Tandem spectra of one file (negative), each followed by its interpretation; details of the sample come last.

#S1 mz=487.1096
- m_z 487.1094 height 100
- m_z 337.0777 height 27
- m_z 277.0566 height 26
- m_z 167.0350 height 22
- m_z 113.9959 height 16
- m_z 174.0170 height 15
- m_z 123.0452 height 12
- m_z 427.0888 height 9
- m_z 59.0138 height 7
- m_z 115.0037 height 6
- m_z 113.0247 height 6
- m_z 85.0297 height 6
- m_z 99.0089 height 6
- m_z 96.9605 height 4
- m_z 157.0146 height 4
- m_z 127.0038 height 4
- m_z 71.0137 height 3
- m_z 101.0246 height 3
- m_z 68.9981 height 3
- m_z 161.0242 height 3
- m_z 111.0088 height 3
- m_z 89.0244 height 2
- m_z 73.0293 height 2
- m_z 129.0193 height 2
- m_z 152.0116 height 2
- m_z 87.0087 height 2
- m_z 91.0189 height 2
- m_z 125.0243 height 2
The ion is C20H23O14-. Estimated probability 0.96. Energy setting: 27.5.
Peak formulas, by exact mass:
  59.0138: C2H3O2-
  68.9981: C3HO2-
  71.0137: C3H3O2-
  73.0293: C3H5O2-
  85.0297: C4H5O2-
  87.0087: C3H3O3-
  89.0244: C3H5O3-
  99.0089: C4H3O3-
  101.0246: C4H5O3-
  111.0088: C5H3O3-
  113.0247: C5H5O3-
  113.9959: C4H2O4-•
  115.0037: C4H3O4-
  123.0452: C7H7O2-
  125.0243: C6H5O3-
  127.0038: C5H3O4-
  129.0193: C5H5O4-
  157.0146: C6H5O5-
  161.0242: C9H5O3-
  167.0350: C8H7O4-
  174.0170: C6H6O6-•
  277.0566: C10H13O9-
  337.0777: C12H17O11-
  427.0888: C18H19O12-
  487.1094: precursor

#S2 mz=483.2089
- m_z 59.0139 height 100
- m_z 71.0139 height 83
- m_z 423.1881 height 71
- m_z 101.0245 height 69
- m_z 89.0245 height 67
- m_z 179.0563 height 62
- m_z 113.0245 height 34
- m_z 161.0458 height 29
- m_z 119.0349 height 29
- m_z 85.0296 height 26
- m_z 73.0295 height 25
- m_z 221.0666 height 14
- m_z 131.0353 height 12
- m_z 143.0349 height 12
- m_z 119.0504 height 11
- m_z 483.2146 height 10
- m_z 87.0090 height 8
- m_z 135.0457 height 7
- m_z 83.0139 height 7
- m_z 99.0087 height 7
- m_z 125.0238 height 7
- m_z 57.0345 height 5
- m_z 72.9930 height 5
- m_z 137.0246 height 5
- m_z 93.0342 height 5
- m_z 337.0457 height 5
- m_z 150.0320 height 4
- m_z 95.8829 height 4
Level 3: related to the [M+HCOO]- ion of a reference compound, CC(=CCOC1OC(COC2OCC(O)(CO)C2O)C(O)C(O)C1O)C(C)(C)O, with +CH2 (+14.0157 Da). (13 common, 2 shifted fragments) So [M+HCOO]- of C19H34O11. Treat the relationship as a lead only. Energy setting: 27.5.
Peak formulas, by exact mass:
  57.0345: C3H5O-
  59.0139: C2H3O2-
  71.0139: C3H3O2-
  73.0295: C3H5O2-
  83.0139: C4H3O2-
  85.0296: C4H5O2-
  87.0090: C3H3O3-
  89.0245: C3H5O3-
  99.0087: C4H3O3-
  101.0245: C4H5O3-
  113.0245: C5H5O3-
  119.0349: C4H7O4-
  125.0238: C6H5O3-
  131.0353: C5H7O4-
  143.0349: C6H7O4-
  161.0458: C6H9O5-
  423.1881: C18H31O11-
  483.2146: precursor

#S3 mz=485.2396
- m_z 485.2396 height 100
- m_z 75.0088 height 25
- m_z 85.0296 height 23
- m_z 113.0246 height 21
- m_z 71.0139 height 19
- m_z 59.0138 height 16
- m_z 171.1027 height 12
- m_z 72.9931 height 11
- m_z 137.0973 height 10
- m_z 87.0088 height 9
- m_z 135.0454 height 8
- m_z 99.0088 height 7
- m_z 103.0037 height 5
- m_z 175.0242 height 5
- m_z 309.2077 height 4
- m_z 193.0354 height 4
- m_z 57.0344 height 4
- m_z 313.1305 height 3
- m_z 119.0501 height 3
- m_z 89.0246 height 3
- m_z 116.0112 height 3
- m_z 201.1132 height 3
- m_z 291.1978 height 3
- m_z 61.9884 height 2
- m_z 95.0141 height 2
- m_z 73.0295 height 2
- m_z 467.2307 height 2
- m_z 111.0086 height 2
The ion is C24H37O10-. Estimated probability 1.00. Energy setting: 27.5.
Peak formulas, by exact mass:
  57.0344: C3H5O-
  59.0138: C2H3O2-
  71.0139: C3H3O2-
  72.9931: C2HO3-
  73.0295: C3H5O2-
  75.0088: C2H3O3-
  85.0296: C4H5O2-
  87.0088: C3H3O3-
  89.0246: C3H5O3-
  95.0141: C5H3O2-
  99.0088: C4H3O3-
  103.0037: C3H3O4-
  111.0086: C5H3O3-
  113.0246: C5H5O3-
  119.0501: C8H7O-
  135.0454: C8H7O2-
  137.0973: C9H13O-
  171.1027: C9H15O3-
  175.0242: C6H7O6-
  193.0354: C6H9O7-
  201.1132: C10H17O4-
  291.1978: C18H27O3-
  309.2077: C18H29O4-
  313.1305: C15H21O7-
  467.2307: C24H35O9-
  485.2396: precursor

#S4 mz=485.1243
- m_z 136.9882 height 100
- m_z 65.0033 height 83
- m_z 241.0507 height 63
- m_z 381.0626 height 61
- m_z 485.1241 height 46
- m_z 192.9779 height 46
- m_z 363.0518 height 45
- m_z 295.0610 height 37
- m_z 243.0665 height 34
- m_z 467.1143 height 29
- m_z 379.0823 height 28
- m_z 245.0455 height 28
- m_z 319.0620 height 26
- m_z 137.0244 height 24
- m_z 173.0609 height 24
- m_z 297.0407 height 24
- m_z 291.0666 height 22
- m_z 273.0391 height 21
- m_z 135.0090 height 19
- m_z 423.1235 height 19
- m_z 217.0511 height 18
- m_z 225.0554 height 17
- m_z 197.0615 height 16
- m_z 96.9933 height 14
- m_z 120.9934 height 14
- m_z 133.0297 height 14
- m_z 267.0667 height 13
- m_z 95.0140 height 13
C28H21O8-; most likely C28H22O8 as [M-H]-. No structure assigned. Estimated probability 0.98. Energy setting: 27.5.
Peak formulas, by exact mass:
  65.0033: C4HO-
  95.0140: C5H3O2-
  96.9933: C4HO3-
  133.0297: C8H5O2-
  137.0244: C7H5O3-
  173.0609: C11H9O2-
  197.0615: C13H9O2-
  217.0511: C12H9O4-
  225.0554: C14H9O3-
  241.0507: C14H9O4-
  243.0665: C14H11O4-
  245.0455: C13H9O5-
  267.0667: C16H11O4-
  291.0666: C18H11O4-
  295.0610: C17H11O5-
  297.0407: C16H9O6-
  319.0620: C19H11O5-
  363.0518: C20H11O7-
  379.0823: C21H15O7-
  381.0626: C20H13O8-
  423.1235: C27H19O5-
  467.1143: C28H19O7-
  485.1241: precursor

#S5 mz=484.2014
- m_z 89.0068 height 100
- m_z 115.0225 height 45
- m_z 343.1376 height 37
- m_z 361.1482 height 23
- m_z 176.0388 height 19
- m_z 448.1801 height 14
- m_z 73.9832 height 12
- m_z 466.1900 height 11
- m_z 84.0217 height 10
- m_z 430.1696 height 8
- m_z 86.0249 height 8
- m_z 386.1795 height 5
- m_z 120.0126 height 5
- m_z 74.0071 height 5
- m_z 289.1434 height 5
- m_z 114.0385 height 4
Tentative composition C23H34NO8S-. Estimated probability 0.58. Energy setting: 27.5.
Peak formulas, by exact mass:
  74.0071: C2H4NS-
  86.0249: C3H4NO2-
  89.0068: C3H5OS-
  114.0385: C5H8NS-
  115.0225: C5H7OS-
  120.0126: C3H6NO2S-
  176.0388: C6H10NO3S-
  343.1376: C20H23O3S-
  361.1482: C20H25O4S-
  386.1795: C22H28NO3S-
  430.1696: C23H28NO5S-
  448.1801: C23H30NO6S-
  466.1900: C23H32NO7S-

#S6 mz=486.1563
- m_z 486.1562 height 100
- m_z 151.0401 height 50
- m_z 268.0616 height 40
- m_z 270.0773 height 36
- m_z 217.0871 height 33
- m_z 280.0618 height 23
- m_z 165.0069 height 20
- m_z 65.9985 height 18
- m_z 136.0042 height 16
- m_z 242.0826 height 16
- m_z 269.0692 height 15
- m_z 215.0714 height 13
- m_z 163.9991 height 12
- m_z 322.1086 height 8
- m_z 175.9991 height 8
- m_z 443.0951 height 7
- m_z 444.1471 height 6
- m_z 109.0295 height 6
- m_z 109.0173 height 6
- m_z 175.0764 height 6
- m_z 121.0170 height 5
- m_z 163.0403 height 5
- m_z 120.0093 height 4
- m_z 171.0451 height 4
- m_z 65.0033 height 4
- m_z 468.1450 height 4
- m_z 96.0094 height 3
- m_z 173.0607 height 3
Tentative composition C28H24NO7-. Estimated probability 0.58. Energy setting: 27.5.
Peak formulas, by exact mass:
  65.0033: C4HO-
  65.9985: C3NO-
  96.0094: C4H2NO2-
  109.0173: C5H3NO2-•
  109.0295: C6H5O2-
  151.0401: C8H7O3-
  163.0403: C9H7O3-
  171.0451: C11H7O2-
  173.0607: C11H9O2-
  175.0764: C11H11O2-
  215.0714: C13H11O3-
  217.0871: C13H13O3-
  242.0826: C14H12NO3-
  268.0616: C15H10NO4-
  269.0692: C15H11NO4-•
  270.0773: C15H12NO4-
  280.0618: C16H10NO4-
  322.1086: C19H16NO4-
  444.1471: C26H22NO6-
  468.1450: C28H22NO6-
  486.1562: precursor

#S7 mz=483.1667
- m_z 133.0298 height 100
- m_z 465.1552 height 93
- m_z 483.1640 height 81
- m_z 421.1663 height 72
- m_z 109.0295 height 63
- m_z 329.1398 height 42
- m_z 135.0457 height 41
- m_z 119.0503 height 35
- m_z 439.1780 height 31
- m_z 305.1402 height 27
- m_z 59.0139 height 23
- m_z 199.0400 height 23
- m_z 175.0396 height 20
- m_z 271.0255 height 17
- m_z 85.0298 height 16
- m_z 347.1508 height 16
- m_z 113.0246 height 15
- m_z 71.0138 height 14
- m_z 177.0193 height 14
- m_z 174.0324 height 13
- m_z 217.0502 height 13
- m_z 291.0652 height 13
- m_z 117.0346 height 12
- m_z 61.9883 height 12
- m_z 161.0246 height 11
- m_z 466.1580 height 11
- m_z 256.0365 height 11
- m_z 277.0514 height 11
The ion is C26H27O9-. Estimated probability 0.99. Energy setting: 27.5.
Peak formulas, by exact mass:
  59.0139: C2H3O2-
  71.0138: C3H3O2-
  85.0298: C4H5O2-
  109.0295: C6H5O2-
  113.0246: C5H5O3-
  117.0346: C8H5O-
  119.0503: C8H7O-
  133.0298: C8H5O2-
  135.0457: C8H7O2-
  161.0246: C9H5O3-
  174.0324: C10H6O3-•
  175.0396: C10H7O3-
  177.0193: C9H5O4-
  199.0400: C12H7O3-
  217.0502: C12H9O4-
  277.0514: C17H9O4-
  305.1402: C17H21O5-
  329.1398: C19H21O5-
  347.1508: C19H23O6-
  421.1663: C25H25O6-
  439.1780: C25H27O7-
  465.1552: C26H25O8-
  483.1640: precursor

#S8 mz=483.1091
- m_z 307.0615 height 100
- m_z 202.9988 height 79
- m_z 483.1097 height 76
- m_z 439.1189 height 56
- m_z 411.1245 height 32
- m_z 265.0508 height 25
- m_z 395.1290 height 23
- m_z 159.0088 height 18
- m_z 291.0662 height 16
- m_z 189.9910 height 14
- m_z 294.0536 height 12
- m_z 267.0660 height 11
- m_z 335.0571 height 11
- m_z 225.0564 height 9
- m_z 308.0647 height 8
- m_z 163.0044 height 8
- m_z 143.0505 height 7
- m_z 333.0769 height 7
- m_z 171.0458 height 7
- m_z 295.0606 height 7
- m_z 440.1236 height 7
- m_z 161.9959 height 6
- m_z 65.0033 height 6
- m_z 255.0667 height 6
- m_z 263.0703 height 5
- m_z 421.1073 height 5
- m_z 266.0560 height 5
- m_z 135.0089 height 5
C28H19O8-; most likely C28H20O8 as [M-H]-. No structure assigned. Estimated probability 1.00. Energy setting: 27.5.
Peak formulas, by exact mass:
  65.0033: C4HO-
  143.0505: C10H7O-
  171.0458: C11H7O2-
  225.0564: C14H9O3-
  255.0667: C15H11O4-
  265.0508: C16H9O4-
  267.0660: C16H11O4-
  291.0662: C18H11O4-
  294.0536: C17H10O5-•
  295.0606: C17H11O5-
  307.0615: C18H11O5-
  333.0769: C20H13O5-
  335.0571: C19H11O6-
  395.1290: C26H19O4-
  411.1245: C26H19O5-
  421.1073: C27H17O5-
  439.1189: C27H19O6-
  483.1097: precursor

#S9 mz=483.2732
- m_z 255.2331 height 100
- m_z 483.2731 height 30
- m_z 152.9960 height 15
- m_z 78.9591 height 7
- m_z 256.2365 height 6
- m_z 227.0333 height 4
Lipid: LPG 16:0 (C22H45O9P, [M-H]-). The spectrum gives chain length, not branching or attachment site. Energy setting: 27.5.
Peak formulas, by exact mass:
  78.9591: O3P-
  152.9960: C3H6O5P-
  227.0333: C6H12O7P-
  255.2331: C16H31O2-
  483.2731: precursor

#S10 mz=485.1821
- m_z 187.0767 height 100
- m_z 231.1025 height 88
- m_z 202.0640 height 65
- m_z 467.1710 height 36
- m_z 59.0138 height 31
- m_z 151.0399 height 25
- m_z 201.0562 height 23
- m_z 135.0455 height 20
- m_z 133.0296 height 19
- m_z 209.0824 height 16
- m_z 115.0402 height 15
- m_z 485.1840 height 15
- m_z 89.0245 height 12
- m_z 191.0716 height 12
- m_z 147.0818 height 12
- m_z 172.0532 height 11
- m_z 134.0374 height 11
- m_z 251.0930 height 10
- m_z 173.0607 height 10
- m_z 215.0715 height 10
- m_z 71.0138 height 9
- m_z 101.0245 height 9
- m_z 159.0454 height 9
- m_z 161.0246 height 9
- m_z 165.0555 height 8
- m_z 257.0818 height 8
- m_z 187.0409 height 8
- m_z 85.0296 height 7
C26H29O9-; most likely C26H30O9 as [M-H]-. No structure assigned. Estimated probability 0.82. Energy setting: 27.5.
Peak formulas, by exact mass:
  59.0138: C2H3O2-
  71.0138: C3H3O2-
  85.0296: C4H5O2-
  89.0245: C3H5O3-
  101.0245: C4H5O3-
  115.0402: C5H7O3-
  133.0296: C8H5O2-
  134.0374: C8H6O2-•
  135.0455: C8H7O2-
  147.0818: C10H11O-
  151.0399: C8H7O3-
  159.0454: C10H7O2-
  161.0246: C9H5O3-
  165.0555: C9H9O3-
  172.0532: C11H8O2-•
  173.0607: C11H9O2-
  187.0409: C11H7O3-
  187.0767: C12H11O2-
  191.0716: C11H11O3-
  201.0562: C12H9O3-
  202.0640: C12H10O3-•
  209.0824: C11H13O4-
  215.0715: C13H11O3-
  231.1025: C14H15O3-
  251.0930: C13H15O5-
  257.0818: C15H13O4-
  467.1710: C26H27O8-
  485.1840: precursor

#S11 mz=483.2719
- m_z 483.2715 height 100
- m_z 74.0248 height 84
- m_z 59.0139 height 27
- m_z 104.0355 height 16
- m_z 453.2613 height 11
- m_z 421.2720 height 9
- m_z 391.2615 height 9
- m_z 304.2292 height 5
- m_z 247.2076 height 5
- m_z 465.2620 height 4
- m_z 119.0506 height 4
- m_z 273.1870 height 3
The ion is C24H39N2O8-. Class: Carboxylic acids and derivatives. Estimated probability 0.91. Energy setting: 27.5.
Peak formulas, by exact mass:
  59.0139: C2H3O2-
  74.0248: C2H4NO2-
  104.0355: C3H6NO3-
  119.0506: C8H7O-
  247.2076: C17H27O-
  273.1870: C18H25O2-
  304.2292: C19H30NO2-
  391.2615: C22H35N2O4-
  421.2720: C23H37N2O5-
  453.2613: C23H37N2O7-
  465.2620: C24H37N2O7-
  483.2715: precursor

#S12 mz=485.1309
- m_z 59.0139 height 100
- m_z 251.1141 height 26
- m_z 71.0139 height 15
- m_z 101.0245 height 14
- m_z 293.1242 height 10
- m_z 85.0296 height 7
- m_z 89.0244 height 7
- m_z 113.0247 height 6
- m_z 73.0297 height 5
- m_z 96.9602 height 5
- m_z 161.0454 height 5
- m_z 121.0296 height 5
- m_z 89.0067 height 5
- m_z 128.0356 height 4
C21H25O13-; most likely C21H26O13 as [M-H]-. No structure assigned. Estimated probability 0.91. Energy setting: 27.5.
Peak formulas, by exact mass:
  59.0139: C2H3O2-
  71.0139: C3H3O2-
  73.0297: C3H5O2-
  85.0296: C4H5O2-
  89.0244: C3H5O3-
  101.0245: C4H5O3-
  113.0247: C5H5O3-
  121.0296: C7H5O2-
  161.0454: C6H9O5-
  251.1141: C10H19O7-

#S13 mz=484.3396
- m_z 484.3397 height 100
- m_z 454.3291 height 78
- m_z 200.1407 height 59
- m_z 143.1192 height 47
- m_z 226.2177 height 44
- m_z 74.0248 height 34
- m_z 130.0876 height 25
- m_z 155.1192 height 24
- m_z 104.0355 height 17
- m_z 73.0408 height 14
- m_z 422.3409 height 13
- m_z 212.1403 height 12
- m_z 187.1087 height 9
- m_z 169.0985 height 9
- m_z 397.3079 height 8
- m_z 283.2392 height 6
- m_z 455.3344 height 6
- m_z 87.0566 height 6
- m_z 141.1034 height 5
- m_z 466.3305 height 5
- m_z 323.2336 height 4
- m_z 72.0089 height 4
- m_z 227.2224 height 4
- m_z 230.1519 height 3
C25H46N3O6-; most likely C25H47N3O6 as [M-H]-. No structure assigned. Estimated probability 0.99. Energy setting: 27.5.
Peak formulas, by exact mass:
  72.0089: C2H2NO2-
  73.0408: C2H5N2O-
  74.0248: C2H4NO2-
  87.0566: C3H7N2O-
  104.0355: C3H6NO3-
  130.0876: C6H12NO2-
  141.1034: C7H13N2O-
  143.1192: C7H15N2O-
  155.1192: C8H15N2O-
  169.0985: C8H13N2O2-
  187.1087: C8H15N2O3-
  200.1407: C9H18N3O2-
  212.1403: C10H18N3O2-
  226.2177: C14H28NO-
  230.1519: C10H20N3O3-
  283.2392: C16H31N2O2-
  323.2336: C18H31N2O3-
  397.3079: C22H41N2O4-
  454.3291: C24H44N3O5-
  466.3305: C25H44N3O5-
  484.3397: precursor

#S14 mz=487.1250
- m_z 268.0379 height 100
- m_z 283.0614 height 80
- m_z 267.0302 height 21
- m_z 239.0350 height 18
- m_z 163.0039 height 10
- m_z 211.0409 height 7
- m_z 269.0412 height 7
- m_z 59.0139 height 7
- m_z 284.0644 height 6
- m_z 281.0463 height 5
C24H23O11-; most likely C24H24O11 as [M-H]-. No structure assigned. Class: Isoflavonoids. Estimated probability 0.96. Energy setting: 27.5.
Possible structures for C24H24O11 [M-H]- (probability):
  COc1ccc(-c2coc3cc(OC4OC(CO)C(O)C(O)C4OC(C)=O)cc(O)c3c2=O)cc1 (in silico) (0.11)
  COc1ccc(-c2coc3cc(OC4OC(COC(C)=O)C(O)C(O)C4O)cc(O)c3c2=O)cc1 (in silico) (0.04)
  none of these (0.85)
Peak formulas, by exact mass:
  59.0139: C2H3O2-
  211.0409: C13H7O3-
  268.0379: C15H8O5-•
  281.0463: C16H9O5-
  283.0614: C16H11O5-

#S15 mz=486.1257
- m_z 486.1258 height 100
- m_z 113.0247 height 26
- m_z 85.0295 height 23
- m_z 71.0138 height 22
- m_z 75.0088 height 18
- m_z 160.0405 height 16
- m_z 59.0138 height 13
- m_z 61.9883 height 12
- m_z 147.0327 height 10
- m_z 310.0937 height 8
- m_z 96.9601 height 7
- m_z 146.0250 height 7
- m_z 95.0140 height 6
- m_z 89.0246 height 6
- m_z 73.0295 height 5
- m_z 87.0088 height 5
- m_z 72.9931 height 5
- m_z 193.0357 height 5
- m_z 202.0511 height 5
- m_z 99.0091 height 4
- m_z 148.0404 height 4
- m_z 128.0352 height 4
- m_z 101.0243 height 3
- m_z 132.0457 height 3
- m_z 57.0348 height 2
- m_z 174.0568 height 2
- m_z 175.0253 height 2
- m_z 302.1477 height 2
Tentative composition C20H24NO13-. Class: Organooxygen compounds. Estimated probability 0.82. Energy setting: 27.5.
Peak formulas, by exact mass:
  57.0348: C3H5O-
  59.0138: C2H3O2-
  71.0138: C3H3O2-
  72.9931: C2HO3-
  73.0295: C3H5O2-
  75.0088: C2H3O3-
  85.0295: C4H5O2-
  87.0088: C3H3O3-
  89.0246: C3H5O3-
  95.0140: C5H3O2-
  99.0091: C4H3O3-
  101.0243: C4H5O3-
  113.0247: C5H5O3-
  128.0352: C5H6NO3-
  132.0457: C8H6NO-
  147.0327: C8H5NO2-•
  148.0404: C8H6NO2-
  160.0405: C9H6NO2-
  174.0568: C10H8NO2-
  175.0253: C6H7O6-
  193.0357: C6H9O7-
  202.0511: C11H8NO3-
  310.0937: C14H16NO7-
  486.1258: precursor

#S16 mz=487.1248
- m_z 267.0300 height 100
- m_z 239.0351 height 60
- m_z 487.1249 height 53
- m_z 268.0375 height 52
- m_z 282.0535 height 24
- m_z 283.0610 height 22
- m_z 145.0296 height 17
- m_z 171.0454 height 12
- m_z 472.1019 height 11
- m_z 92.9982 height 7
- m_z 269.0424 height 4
C24H23O11-; most likely C24H24O11 as [M-H]-. No structure assigned. Estimated probability 0.99. Energy setting: 27.5.
Peak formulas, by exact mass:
  145.0296: C9H5O2-
  171.0454: C11H7O2-
  268.0375: C15H8O5-•
  282.0535: C16H10O5-•
  283.0610: C16H11O5-
  472.1019: C23H20O11-•
  487.1249: precursor

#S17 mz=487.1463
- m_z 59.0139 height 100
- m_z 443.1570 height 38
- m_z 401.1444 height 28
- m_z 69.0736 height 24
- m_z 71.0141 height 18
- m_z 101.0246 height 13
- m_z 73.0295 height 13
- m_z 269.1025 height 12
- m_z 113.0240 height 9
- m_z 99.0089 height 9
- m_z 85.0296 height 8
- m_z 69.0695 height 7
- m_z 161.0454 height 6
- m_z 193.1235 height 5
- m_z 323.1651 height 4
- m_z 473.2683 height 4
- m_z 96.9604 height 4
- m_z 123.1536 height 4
Tentative composition C21H27O13-. Estimated probability 0.81. Energy setting: 27.5.
Peak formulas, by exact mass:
  59.0139: C2H3O2-
  71.0141: C3H3O2-
  73.0295: C3H5O2-
  85.0296: C4H5O2-
  99.0089: C4H3O3-
  101.0246: C4H5O3-
  113.0240: C5H5O3-
  161.0454: C6H9O5-
  193.1235: C12H17O2-
  269.1025: C13H17O6-
  401.1444: C18H25O10-
  443.1570: C20H27O11-

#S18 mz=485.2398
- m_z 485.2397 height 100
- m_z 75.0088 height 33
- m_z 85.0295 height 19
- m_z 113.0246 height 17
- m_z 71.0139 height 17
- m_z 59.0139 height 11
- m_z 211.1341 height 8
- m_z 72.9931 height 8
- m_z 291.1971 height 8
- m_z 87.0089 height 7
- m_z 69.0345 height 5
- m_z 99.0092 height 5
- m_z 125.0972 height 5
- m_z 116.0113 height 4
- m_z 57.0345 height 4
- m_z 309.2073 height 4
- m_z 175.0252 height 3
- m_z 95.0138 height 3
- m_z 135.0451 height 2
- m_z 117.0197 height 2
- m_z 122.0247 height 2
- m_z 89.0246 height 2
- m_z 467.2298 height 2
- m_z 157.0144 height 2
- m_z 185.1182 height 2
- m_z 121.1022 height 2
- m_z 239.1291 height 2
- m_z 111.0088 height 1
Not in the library, but it fragments like 19-norandrosterone glucuronide (CC12CCC3C4CCC(OC5OC(C(=O)O)C(O)C(O)C5O)CC4CCC3C1CCC2=O) offset by +34.0055 = +H2O2. 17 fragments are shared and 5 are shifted. Formula C24H38O10, [M-H]-. The scaffold is a hypothesis. Energy setting: 27.5.
Peak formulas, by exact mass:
  57.0345: C3H5O-
  59.0139: C2H3O2-
  69.0345: C4H5O-
  71.0139: C3H3O2-
  72.9931: C2HO3-
  75.0088: C2H3O3-
  85.0295: C4H5O2-
  87.0089: C3H3O3-
  89.0246: C3H5O3-
  95.0138: C5H3O2-
  99.0092: C4H3O3-
  113.0246: C5H5O3-
  117.0197: C4H5O4-
  157.0144: C6H5O5-
  175.0252: C6H7O6-
  309.2073: C18H29O4-
  485.2397: precursor

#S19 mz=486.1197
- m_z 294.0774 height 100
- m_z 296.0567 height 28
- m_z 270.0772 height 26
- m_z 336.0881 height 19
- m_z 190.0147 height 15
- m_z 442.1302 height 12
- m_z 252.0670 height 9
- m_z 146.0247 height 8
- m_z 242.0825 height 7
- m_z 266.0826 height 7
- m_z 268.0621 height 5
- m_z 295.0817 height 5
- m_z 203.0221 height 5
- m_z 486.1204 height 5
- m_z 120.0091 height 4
Tentative composition C27H20NO8-. Estimated probability 0.88. Energy setting: 27.5.
Peak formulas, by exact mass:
  242.0825: C14H12NO3-
  252.0670: C15H10NO3-
  266.0826: C16H12NO3-
  268.0621: C15H10NO4-
  270.0772: C15H12NO4-
  294.0774: C17H12NO4-
  296.0567: C16H10NO5-
  336.0881: C19H14NO5-
  442.1302: C26H20NO6-
  486.1204: precursor

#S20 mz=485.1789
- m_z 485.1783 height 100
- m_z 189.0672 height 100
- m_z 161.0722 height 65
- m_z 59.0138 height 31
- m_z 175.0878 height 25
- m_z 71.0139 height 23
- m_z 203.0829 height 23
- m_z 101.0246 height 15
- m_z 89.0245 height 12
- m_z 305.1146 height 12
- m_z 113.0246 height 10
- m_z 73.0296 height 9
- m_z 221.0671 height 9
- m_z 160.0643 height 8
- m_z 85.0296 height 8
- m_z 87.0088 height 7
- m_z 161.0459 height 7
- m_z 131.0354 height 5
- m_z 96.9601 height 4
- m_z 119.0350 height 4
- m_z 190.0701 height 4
C21H29N2O11-; most likely C21H30N2O11 as [M-H]-. No structure assigned. Estimated probability 0.94. Energy setting: 27.5.
Peak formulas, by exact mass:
  59.0138: C2H3O2-
  71.0139: C3H3O2-
  73.0296: C3H5O2-
  85.0296: C4H5O2-
  87.0088: C3H3O3-
  89.0245: C3H5O3-
  101.0246: C4H5O3-
  113.0246: C5H5O3-
  119.0350: C4H7O4-
  131.0354: C5H7O4-
  161.0459: C6H9O5-
  161.0722: C9H9N2O-
  175.0878: C10H11N2O-
  189.0672: C10H9N2O2-
  203.0829: C11H11N2O2-
  221.0671: C8H13O7-
  305.1146: C15H17N2O5-
  485.1783: precursor

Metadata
Species named by the depositors: Scutellaria barbata
Instrument: Q Exactive
Study: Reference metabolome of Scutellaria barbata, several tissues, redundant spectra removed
